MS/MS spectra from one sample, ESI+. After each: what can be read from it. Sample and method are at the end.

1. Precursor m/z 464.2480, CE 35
++++ (above 70% of base peak): [375.236 [C18H32N4NaO3+ (C2H3NO3 lost)] / 447.221 / 464.247 [C20H35N5NaO6+ (precursor)]]
++ (10-30%): [70.066 [C4H8N+] / 253.152 [C11H22N2NaO3+] / 350.205]
+ (below 10%): [84.081 [C5H10N+] / 86.097 [C5H12N+] / 120.081 [C8H10N+] / 138.052 [C5H9NNaO2+] / 155.042 [C4H8N2NaO3+] / 304.199 [C12H26N5O4+ (C8H9NaO2 lost)] / 349.221 [C16H30N4NaO3+ (C4H5NO3 lost)] / 359.242 [C18H32N4NaO2+ (C2H3NO4 lost)]]
Assignment: C20H35N5NaO6+; most likely C20H35N5O6 as [M+Na]+. No structure assigned.
Structure candidates for C20H35N5O6 [M+Na]+, most likely first: CC(C)CC(N)C(=O)NC(C(=O)N1CCCC1C(=O)NC(CC(N)=O)C(=O)O)C(C)C (in silico) 0.13; CCC(C)C(N)C(=O)NC(C(=O)N1CCCC1C(=O)NC(CC(N)=O)C(=O)O)C(C)C (in silico) 0.03; not listed 0.84

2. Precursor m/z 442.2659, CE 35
++++ (above 70% of base peak): [70.066 [C4H8N+] / 230.113 [C9H16N3O4+]]
++ (10-30%): [86.097 [C5H12N+] / 133.061 [C4H9N2O3+] / 213.087 [C9H13N2O4+]]
+ (below 10%): [72.081 [C4H10N+] / 84.081 / 86.061 [C4H8NO+] / 129.102 [C6H13N2O+] / 185.165 [C10H21N2O+] / 215.139]
Assignment: C20H36N5O6+; most likely C20H35N5O6 as [M+H]+. No structure assigned.
Structure candidates for C20H35N5O6 [M+H]+, most likely first: CC(C)CC(N)C(=O)NC(C(=O)N1CCCC1C(=O)NC(CC(N)=O)C(=O)O)C(C)C (in silico) 0.07; CCC(C)C(N)C(=O)NC(C(=O)N1CCCC1C(=O)NC(CC(N)=O)C(=O)O)C(C)C (in silico) 0.04; not listed 0.89

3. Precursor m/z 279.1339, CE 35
++++ (above 70% of base peak): [116.071 [C5H10NO2+ from *N1CCCC1C(=O)O] / 136.076 [C8H10NO+ tyrosine immonium]]
++ (10-30%): [70.066 [C4H8N+ pyrrolinium (proline/pyrrolidine immonium)] / 119.049 [C8H7O+ (C6H12N2O3 lost)]]
+ (below 10%): [91.055 [C7H7+ benzyl/tropylium] / 114.055 [C5H8NO2+ from *N1CCCC1C(=O)O]]
Assignment: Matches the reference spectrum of tyrosyl-proline. Formula C14H18N2O4, ion [M+H]+, structure NC(Cc1ccc(O)cc1)C(=O)N1CCCC1C(=O)O.

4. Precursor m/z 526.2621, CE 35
++++ (above 70% of base peak): [110.072 [C5H8N3+]]
+++ (30-70%): [70.066 [C4H8N+] / 227.114]
++ (10-30%): [84.081 [C5H10N+] / 86.097 [C5H12N+]]
+ (below 10%): [127.087 [C6H11N2O+] / 129.102 [C6H13N2O+] / 156.076 [C6H10N3O2+] / 209.103 [C9H13N4O2+] / 231.124 / 244.165 [C11H22N3O3+] / 245.168 / 342.221 / 391.208 [C17H31N2O8+ (C5H5N5 lost)]]
Assignment: C22H36N7O8+; most likely C22H35N7O8 as [M+H]+. No structure assigned. Likely class: Polypeptides.
Structure candidates for C22H35N7O8 [M+H]+, most likely first: CCC(C)C(NC(=O)CNC(=O)C(N)CCC(=O)O)C(=O)NC(Cc1cnc[nH]1)C(=O)NC(C)C(=O)O (in silico) 0.10; CC(C)CC(NC(=O)CNC(=O)C(N)CCC(=O)O)C(=O)NC(Cc1cnc[nH]1)C(=O)NC(C)C(=O)O 0.05; not listed 0.85

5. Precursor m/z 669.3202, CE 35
++++ (above 70% of base peak): [70.066 [C4H8N+]]
+++ (30-70%): [511.251 [C22H35N6O8+ (C6H10N2O3 lost)]]
++ (10-30%): [127.087 [C6H11N2O+] / 155.081 [C7H11N2O2+] / 171.076 [C7H11N2O3+] / 244.129 [C10H18N3O4+] / 268.129 [C12H18N3O4+] / 414.198]
+ (below 10%): [86.061 [C4H8NO+] / 141.102 [C7H13N2O+] / 169.097 [C8H13N2O2+] / 211.108 [C10H15N2O3+] / 301.151 / 339.166]
Assignment: C28H45N8O11+; most likely C28H44N8O11 as [M+H]+. No structure assigned.

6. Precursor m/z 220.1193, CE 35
++++ (above 70% of base peak): [136.062 [C5H6N5+ (C5H8O lost)]]
+++ (30-70%): [220.119 [C10H14N5O+ (precursor)]]
++ (10-30%): [148.062 [C6H6N5+ (C4H8O lost)] / 202.109 [C10H12N5+ (H2O lost)]]
+ (below 10%): [185.082 [C10H9N4+ (H2O + NH3 lost)]]
Assignment: Composition C10H14N5O+; not identified further.

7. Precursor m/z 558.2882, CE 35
++++ (above 70% of base peak): [171.076 [C7H11N2O3+]]
+++ (30-70%): [86.061 [C4H8NO+] / 86.097 [C5H12N+] / 143.081 [C6H11N2O2+] / 147.076 [C5H11N2O3+] / 430.229 [C18H32N5O7+ (C5H8N2O2 lost)]]
++ (10-30%): [130.050 [C5H8NO3+] / 188.103 [C7H14N3O3+] / 256.165 [C12H22N3O3+] / 260.160 [C11H22N3O4+] / 284.160 [C13H22N3O4+]]
+ (below 10%): [70.066 [C4H8N+] / 101.071 [C4H9N2O+] / 242.113 [C10H16N3O4+]]
Assignment: C23H40N7O9+; most likely C23H39N7O9 as [M+H]+. No structure assigned.

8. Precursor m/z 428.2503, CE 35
++++ (above 70% of base peak): [244.129 [C10H18N3O4+ (C9H16N2O2 lost)]]
+++ (30-70%): [70.066 [C4H8N+] / 147.076 [C5H11N2O3+]]
++ (10-30%): [86.097 [C5H12N+] / 130.050 [C5H8NO3+] / 157.133 [C8H17N2O+] / 227.102 [C10H15N2O4+]]
+ (below 10%): [84.081 / 129.102 [C6H13N2O+] / 183.149 [C10H19N2O+] / 200.103 [C8H14N3O3+] / 201.087]
Assignment: C19H34N5O6+; most likely C19H33N5O6 as [M+H]+. No structure assigned. Likely class: Polypeptides.
Structure candidates for C19H33N5O6 [M+H]+, most likely first: CCC(C)C(NC(=O)C(C)N)C(=O)N1CCCC1C(=O)NC(CCC(N)=O)C(=O)O (in silico) 0.10; CC(C)CC(NC(=O)C(C)N)C(=O)N1CCCC1C(=O)NC(CCC(N)=O)C(=O)O (in silico) 0.07; not listed 0.83

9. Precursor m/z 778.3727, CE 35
++++ (above 70% of base peak): [70.066 [C4H8N+] / 127.087 [C6H11N2O+] / 454.229]
+++ (30-70%): [155.081 [C7H11N2O2+] / 171.076 [C7H11N2O3+] / 187.108 [C8H15N2O3+]]
++ (10-30%): [86.061 [C4H8NO+] / 143.081 [C6H11N2O2+] / 244.129 [C10H18N3O4+] / 250.118 [C12H16N3O3+] / 268.129 [C12H18N3O4+] / 325.150 [C13H25O9+] / 357.176 / 422.203 [C18H32NO10+]]
Assignment: C34H52N9O12+; most likely C34H51N9O12 as [M+H]+. No structure assigned.
Structure candidates for C34H51N9O12 [M+H]+, most likely first: CC(NC(=O)C1CCCN1C(=O)CNC(=O)C1CC(O)CN1C(=O)C1CCCN1C(=O)CNC(=O)C1CC(O)CN1C(=O)C1CCCN1C(=O)CN)C(=O)O (in silico) 0.18; not listed 0.82

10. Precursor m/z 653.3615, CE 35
++++ (above 70% of base peak): [129.102 [C6H13N2O+]]
+++ (30-70%): [84.081 [C5H10N+] / 169.133 [C9H17N2O+]]
++ (10-30%): [70.066 [C4H8N+] / 197.128 [C10H17N2O2+] / 286.176 [C13H24N3O4+]]
+ (below 10%): [84.045 [C4H6NO+] / 129.066 [C5H9N2O2+] / 189.123 / 240.134 [C11H18N3O3+] / 465.245 [C21H33N6O6+ (C8H16N2O3 lost)] / 536.318 / 564.313 / 653.361 [C29H49N8O9+ (precursor)]]
Assignment: C29H49N8O9+; most likely C29H48N8O9 as [M+H]+. No structure assigned.
Structure candidates for C29H48N8O9 [M+H]+, most likely first: CC(NC(=O)C(NC(=O)C1CCCN1C(=O)C(CCCCN)NC(=O)C(CCC(N)=O)NC(=O)C1CCC(=O)N1)C(C)C)C(=O)O (in silico) 0.10; not listed 0.90

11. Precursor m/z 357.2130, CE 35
++++ (above 70% of base peak): [70.066 [C4H8N+] / 187.108 [C8H15N2O3+ (C8H14N2O2 lost)]]
+++ (30-70%): [86.097 [C5H12N+] / 127.087 [C6H11N2O+] / 155.081 [C7H11N2O2+] / 244.129 [C10H18N3O4+ (C6H11NO lost)]]
+ (below 10%): [72.081 / 84.081 [C5H10N+] / 129.102 [C6H13N2O+] / 130.065 [C9H8N+] / 136.062 / 143.118 / 171.113 / 183.149 [C10H19N2O+ (C6H10N2O4 lost)]]
Assignment: C16H29N4O5+; most likely C16H28N4O5 as [M+H]+. No structure assigned.
Structure candidates for C16H28N4O5 [M+H]+, most likely first: CCC(C)C(N)C(=O)NCC(=O)N1CCCC1C(=O)NC(C)C(=O)O (in silico) 0.20; not listed 0.80

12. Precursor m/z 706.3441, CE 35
++++ (above 70% of base peak): [127.087 [C6H11N2O+] / 175.090 [C7H15N2OS+]]
+++ (30-70%): [70.066 [C4H8N+] / 84.081 [C5H10N+] / 86.097 [C5H12N+] / 129.102 [C6H13N2O+] / 147.113 [C6H15N2O2+] / 203.085 [C8H15N2O2S+] / 260.196 [C12H26N3O3+]]
++ (10-30%): [86.061 [C4H8NO+] / 104.053 [C4H10NS+] / 130.086 [C6H12NO2+] / 376.118 / 447.154]
Assignment: C29H52N7O11S+; most likely C29H51N7O11S as [M+H]+. No structure assigned.

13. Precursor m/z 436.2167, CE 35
++++ (above 70% of base peak): [365.179 [C15H26N4NaO5+ (C3H5NO lost)] / 436.216 [C18H31N5NaO6+ (precursor)]]
++ (10-30%): [268.126]
+ (below 10%): [70.066 [C4H8N+] / 330.142]
Assignment: C18H31N5NaO6+; most likely C18H31N5O6 as [M+Na]+. No structure assigned.
Structure candidates for C18H31N5O6 [M+Na]+, most likely first: CC(N)C(=O)NC(C(=O)NCC(=O)N1CCCC1C(=O)NC(C)C(=O)O)C(C)C 0.43; not listed 0.57

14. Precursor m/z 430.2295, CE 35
++++ (above 70% of base peak): [127.087 [C6H11N2O+] / 155.081 [C7H11N2O2+]]
+++ (30-70%): [70.066 [C4H8N+] / 86.097 [C5H12N+] / 171.076 [C7H11N2O3+]]
++ (10-30%): [86.061 [C4H8NO+] / 143.081 [C6H11N2O2+] / 147.076 [C5H11N2O3+] / 183.149 [C10H19N2O+]]
+ (below 10%): [129.102 [C6H13N2O+] / 130.050 [C5H8NO3+] / 240.170 [C12H22N3O2+ (C6H10N2O5 lost)] / 260.160 [C11H22N3O4+ (C7H10N2O3 lost)] / 430.229 [C18H32N5O7+ (precursor)]]
Assignment: C18H32N5O7+; most likely C18H31N5O7 as [M+H]+. No structure assigned.
Structure candidates for C18H31N5O7 [M+H]+, most likely first: CC(C)CC(NC(=O)C1CCCN1C(=O)CN)C(=O)NCC(=O)NC(CO)C(=O)O 0.19; CCC(C)C(NC(=O)C1CCCN1C(=O)CN)C(=O)NCC(=O)NC(CO)C(=O)O 0.06; not listed 0.75

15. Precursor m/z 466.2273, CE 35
++++ (above 70% of base peak): [466.226 [C19H33N5NaO7+ (precursor)]]
+++ (30-70%): [338.168 / 421.205 [C18H30N4NaO6+ (CH3NO lost)]]
++ (10-30%): [70.066 [C4H8N+] / 241.116 / 391.195 [C17H28N4NaO5+ (C2H5NO2 lost)] / 449.200]
+ (below 10%): [110.072 [C5H8N3+] / 138.053 [C5H9NNaO2+] / 211.105 [C8H16N2NaO3+] / 266.111 / 308.158 / 320.158 / 436.216 [C18H31N5NaO6+ (CH2O lost)]]
Assignment: C19H33N5NaO7+; most likely C19H33N5O7 as [M+Na]+. No structure assigned.

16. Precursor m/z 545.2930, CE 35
++++ (above 70% of base peak): [70.066 [C4H8N+] / 215.139 [C10H19N2O3+]]
+++ (30-70%): [74.061 [C3H8NO+] / 119.082 [C4H11N2O2+] / 230.113 [C9H16N3O4+]]
++ (10-30%): [84.045 [C4H6NO+] / 129.102 [C6H13N2O+] / 195.076 [C9H11N2O3+] / 213.087 [C9H13N2O4+] / 316.186 [C14H26N3O5+] / 331.161 [C13H23N4O6+]]
+ (below 10%): [153.102 [C8H13N2O+] / 171.113 [C8H15N2O2+] / 199.108 [C9H15N2O3+]]
Assignment: C23H41N6O9+; most likely C23H40N6O9 as [M+H]+. No structure assigned.

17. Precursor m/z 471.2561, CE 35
++++ (above 70% of base peak): [70.066 [C4H8N+]]
+++ (30-70%): [72.081 [C4H10N+] / 127.087 [C6H11N2O+] / 155.081 [C7H11N2O2+] / 169.133 [C9H17N2O+] / 187.108 [C8H15N2O3+]]
++ (10-30%): [226.118 [C10H16N3O3+] / 244.129 [C10H18N3O4+] / 297.192]
+ (below 10%): [141.102 [C7H13N2O+] / 169.097 [C8H13N2O2+] / 197.128 [C10H17N2O2+] / 315.166 / 343.197 [C15H27N4O5+ (C5H8N2O2 lost)]]
Assignment: C20H35N6O7+; most likely C20H34N6O7 as [M+H]+. No structure assigned.

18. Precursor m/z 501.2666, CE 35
++++ (above 70% of base peak): [171.076 [C7H11N2O3+]]
+++ (30-70%): [86.061 [C4H8NO+] / 86.097 [C5H12N+] / 143.081 [C6H11N2O2+]]
++ (10-30%): [70.066 [C4H8N+] / 129.102 [C6H13N2O+] / 143.118 [C7H15N2O+] / 203.139 [C9H19N2O3+] / 256.165 [C12H22N3O3+] / 284.160 [C13H22N3O4+] / 373.208 [C16H29N4O6+ (C5H8N2O2 lost)]]
+ (below 10%): [84.081 [C5H10N+] / 101.071 [C4H9N2O+] / 188.103 [C7H14N3O3+]]
Assignment: C21H37N6O8+; most likely C21H36N6O8 as [M+H]+. No structure assigned. Likely class: Carboxylic acids and derivatives.
Structure candidates for C21H36N6O8 [M+H]+, most likely first: CCC(C)C(NC(=O)CNC(=O)C1CC(O)CN1C(=O)C(C)NC(=O)CN)C(=O)NC(C)C(=O)O (in silico) 0.11; not listed 0.89

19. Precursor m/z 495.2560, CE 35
++++ (above 70% of base peak): [70.066 [C4H8N+] / 127.087 [C6H11N2O+]]
+++ (30-70%): [155.081 [C7H11N2O2+] / 187.108 [C8H15N2O3+]]
++ (10-30%): [309.155 [C14H21N4O4+ (C8H14N2O3 lost)] / 341.182 [C15H25N4O5+ (C7H10N2O2 lost)]]
+ (below 10%): [84.081 / 110.072 [C5H8N3+] / 212.103 [C9H14N3O3+] / 234.123 [C12H16N3O2+] / 244.129 [C10H18N3O4+] / 252.134 [C12H18N3O3+] / 438.234 [C20H32N5O6+ (C2H3NO lost)] / 495.253 [C22H35N6O7+ (precursor)]]
Assignment: C22H35N6O7+; most likely C22H34N6O7 as [M+H]+. No structure assigned. Likely class: Polypeptides.
Structure candidates for C22H34N6O7 [M+H]+, most likely first: CC(NC(=O)C1CCCN1C(=O)CNC(=O)C1CCCN1C(=O)C1CCCN1C(=O)CN)C(=O)O (in silico) 0.20; not listed 0.80

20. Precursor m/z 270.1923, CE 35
++++ (above 70% of base peak): [211.144 [C11H19N2O2+ (CH5N3 lost)]]
+++ (30-70%): [183.149 [C10H19N2O+ (C2H5N3O lost)] / 270.192 [C12H24N5O2+ (precursor)]]
++ (10-30%): [98.060 [C5H8NO+ (C7H16N4O lost)] / 253.166 [C12H21N4O2+ (NH3 lost)]]
+ (below 10%): [86.097 / 141.102 / 166.123 [C10H16NO+ (C2H8N4O lost)] / 182.165]
Assignment: C12H24N5O2+; most likely C12H23N5O2 as [M+H]+. No structure assigned.
Structure candidates for C12H23N5O2 [M+H]+, most likely first: cyclo(L-Leu-Arg), CC(C)CC1NC(=O)C(CCCNC(=N)N)NC1=O 0.44; CCC(C)C1NC(=O)C(CCCNC(=N)N)NC1=O (in silico) 0.07; not listed 0.49

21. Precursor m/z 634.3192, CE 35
++++ (above 70% of base peak): [70.066 [C4H8N+] / 430.229 [C18H32N5O7+]]
+++ (30-70%): [86.061 [C4H8NO+] / 120.081 [C8H10N+] / 127.087 [C6H11N2O+] / 145.097 [C6H13N2O2+] / 171.076 [C7H11N2O3+] / 242.150 [C11H20N3O3+] / 260.160 [C11H22N3O4+]]
++ (10-30%): [128.071 [C6H10NO2+] / 155.081 [C7H11N2O2+] / 163.108 [C6H15N2O3+] / 177.102 [C10H13N2O+] / 317.181 [C13H25N4O5+]]
Assignment: C29H44N7O9+; most likely C29H43N7O9 as [M+H]+. No structure assigned.

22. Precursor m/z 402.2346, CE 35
++++ (above 70% of base peak): [72.081 [C4H10N+]]
+++ (30-70%): [86.097 [C5H12N+] / 133.061 [C4H9N2O3+]]
++ (10-30%): [129.102 [C6H13N2O+] / 171.113 [C8H15N2O2+]]
+ (below 10%): [55.055 / 70.066 / 87.056 [C3H7N2O+] / 143.118 [C7H15N2O+] / 157.097 [C7H13N2O2+] / 215.102 [C9H15N2O4+ (C8H17N3O2 lost)] / 225.159 [C12H21N2O2+ (C5H11N3O4 lost)] / 232.129 [C9H18N3O4+ (C8H14N2O2 lost)] / 270.181]
Assignment: C17H32N5O6+; most likely C17H31N5O6 as [M+H]+. No structure assigned.
Structure candidates for C17H31N5O6 [M+H]+, most likely first: CCC(C)C(N)C(=O)NCC(=O)NC(C(=O)NC(CC(N)=O)C(=O)O)C(C)C (in silico) 0.10; CC(C)CC(N)C(=O)NCC(=O)NC(C(=O)NC(CC(N)=O)C(=O)O)C(C)C (in silico) 0.06; not listed 0.84

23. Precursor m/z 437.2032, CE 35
++++ (above 70% of base peak): [70.066 [C4H8N+] / 203.102 [C8H15N2O4+]]
+++ (30-70%): [110.072 [C5H8N3+] / 136.076 [C8H10NO+] / 156.077 [C6H10N3O2+] / 366.182]
++ (10-30%): [86.097 [C5H12N+] / 207.113 [C11H15N2O2+]]
+ (below 10%): [84.081 [C5H10N+] / 129.102 [C6H13N2O+] / 268.126 / 269.130 [C16H17N2O2+ (C4H12N2O5 lost)] / 365.179]
Assignment: C20H29N4O7+; most likely C20H28N4O7 as [M+H]+. No structure assigned.
Structure candidates for C20H28N4O7 [M+H]+, most likely first: CC(N)C(=O)NC(Cc1ccc(O)cc1)C(=O)N1CCCC1C(=O)NC(CO)C(=O)O (in silico) 0.10; not listed 0.90

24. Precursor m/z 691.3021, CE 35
++++ (above 70% of base peak): [70.066 [C4H8N+] / 691.300 [C28H44N8NaO11+ (precursor)]]
+++ (30-70%): [86.061 [C4H8NO+] / 647.274]
++ (10-30%): [84.081 [C5H10N+] / 129.102 [C6H13N2O+] / 155.082 [C7H11N2O2+] / 171.077 [C7H11N2O3+] / 187.107 [C8H15N2O3+] / 376.159 [C15H23N5NaO5+] / 519.217 / 533.233 / 544.247 / 590.253]
Assignment: C28H44N8NaO11+; most likely C28H44N8O11 as [M+Na]+. No structure assigned. This ion alone may not settle the call.

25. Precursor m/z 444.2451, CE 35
++++ (above 70% of base peak): [70.066 [C4H8N+] / 244.129 [C10H18N3O4+]]
+++ (30-70%): [147.076 [C5H11N2O3+]]
++ (10-30%): [86.097 [C5H12N+] / 130.050 [C5H8NO3+] / 173.128 [C8H17N2O2+] / 227.102 [C10H15N2O4+]]
+ (below 10%): [84.081 / 86.061 / 115.087 / 129.102 [C6H13N2O+]]
Assignment: C19H34N5O7+; most likely C19H33N5O7 as [M+H]+. No structure assigned.

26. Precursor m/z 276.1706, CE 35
++++ (above 70% of base peak): [259.144 [C15H19N2O2+ (NH3 lost)]]
+++ (30-70%): [84.081 [C5H10N+ (C10H12N2O2 lost)] / 91.055 [C7H7+ (C8H15N3O2 lost)] / 120.081 [C8H10N+ (C7H12N2O2 lost)] / 175.087 [C10H11N2O+ (C5H11NO lost)]]
++ (10-30%): [86.061 [C4H8NO+ (C11H14N2O lost)] / 112.076 [C6H10NO+ (C9H12N2O lost)] / 129.102 [C6H13N2O+ (C9H9NO lost)] / 186.128 [C13H16N+ (C2H6N2O2 lost)] / 203.081 [C11H11N2O2+ (C4H11N lost)] / 231.149 [C14H19N2O+ (CH3NO lost)] / 276.170 [C15H22N3O2+ (precursor)]]
+ (below 10%): [130.065 [C9H8N+ (C6H14N2O2 lost)] / 143.081 [C6H11N2O2+ (C9H11N lost)]]
Assignment: C15H22N3O2+; most likely C15H21N3O2 as [M+H]+. No structure assigned. Likely class: Carboxylic acids and derivatives.
Structure candidates for C15H21N3O2 [M+H]+, most likely first: 3-(4-aminobutyl)-6-benzylpiperazine-2,5-dione, NCCCCC1NC(=O)C(Cc2ccccc2)NC1=O 0.17; CC(C)(N)CC1NC(=O)C(Cc2ccccc2)NC1=O (in silico) 0.05; not listed 0.78

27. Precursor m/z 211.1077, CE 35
++++ (above 70% of base peak): [141.102 [C7H13N2O+ (C3H2O2 lost)]]
+++ (30-70%): [85.040 [C3H5N2O+ (C7H10O2 lost)] / 113.108 [C6H13N2+ (C4H2O3 lost)]]
++ (10-30%): [113.035 [C4H5N2O2+ (C6H10O lost)] / 169.097 [C8H13N2O2+ (C2H2O lost)] / 211.108 [C10H15N2O3+ (precursor)]]
+ (below 10%): [69.071 [C5H9+ (C5H6N2O3 lost)] / 73.040 [C2H5N2O+ (C8H10O2 lost)] / 86.097 [C5H12N+ (C5H3NO3 lost)] / 96.081 [C6H10N+ (C4H5NO3 lost)] / 183.149]
Assignment: Composition C10H15N2O3+; not identified further. Likely class: Carboxylic acids and derivatives.
Structure candidates for C10H14N2O3 [M+H]+, most likely first: 1-acetyl-3-(2-methylpropylidene)piperazine-2,5-dione, CC(=O)N1CC(=O)NC(=CC(C)C)C1=O 0.16; not listed 0.84

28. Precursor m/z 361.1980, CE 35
++++ (above 70% of base peak): [70.066 [C4H8N+] / 175.119 [C6H15N4O2+ (C11H10N2O lost)]]
+++ (30-70%): [361.197 [C17H25N6O3+ (precursor)]]
++ (10-30%): [60.056 / 84.081 [C5H10N+] / 110.072 [C5H8N3+] / 112.087 [C5H10N3+] / 116.071 [C5H10NO2+] / 129.102 [C6H13N2O+] / 157.108 [C6H13N4O+] / 158.092 [C6H12N3O2+] / 159.092 [C10H11N2+] / 188.070 [C11H10NO2+ (C6H15N5O lost)] / 344.171 [C17H22N5O3+ (NH3 lost)]]
Assignment: C17H25N6O3+; most likely C17H24N6O3 as [M+H]+. No structure assigned.
Structure candidates for C17H24N6O3 [M+H]+, most likely first: N=C(N)NCCCC(N)C(=O)NC(Cc1c[nH]c2ccccc12)C(=O)O 0.19; not listed 0.81

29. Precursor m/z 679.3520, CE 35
++++ (above 70% of base peak): [110.072 [C5H8N3+]]
+++ (30-70%): [155.093 [C6H11N4O+] / 266.124]
++ (10-30%): [70.066 [C4H8N+] / 147.076 [C5H11N2O3+] / 244.129 [C10H18N3O4+] / 249.098 / 288.109 / 305.135 / 323.146 [C12H23N2O8+] / 408.235 [C17H34N3O8+] / 436.229 [C18H34N3O9+]]
+ (below 10%): [248.114 / 287.125]
Assignment: C29H47N10O9+; most likely C29H46N10O9 as [M+H]+. No structure assigned.
Structure candidates for C29H46N10O9 [M+H]+, most likely first: CC(C)CC(NC(=O)CNC(=O)C(CCC(N)=O)NC(=O)C(N)Cc1cnc[nH]1)C(=O)N1CCCC1C(=O)NC(CCC(N)=O)C(=O)O 0.42; CCC(C)C(NC(=O)CNC(=O)C(CCC(N)=O)NC(=O)C(N)Cc1cnc[nH]1)C(=O)N1CCCC1C(=O)NC(CCC(N)=O)C(=O)O (in silico) 0.05; not listed 0.53

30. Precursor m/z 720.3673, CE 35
++++ (above 70% of base peak): [110.072 [C5H8N3+]]
+++ (30-70%): [84.081 [C5H10N+] / 129.102 [C6H13N2O+] / 235.119]
++ (10-30%): [70.066 [C4H8N+] / 156.077 [C6H10N3O2+] / 176.118 [C10H14N3+] / 207.149 [C12H19N2O+] / 226.118 [C10H16N3O3+] / 253.129 / 450.234 [C20H36NO10+] / 468.245 / 577.308 [C23H43N7O10+•] / 605.303 [C27H41N8O8+ (C5H9NO2 lost)]]
Assignment: C32H50N9O10+; most likely C32H49N9O10 as [M+H]+. No structure assigned.
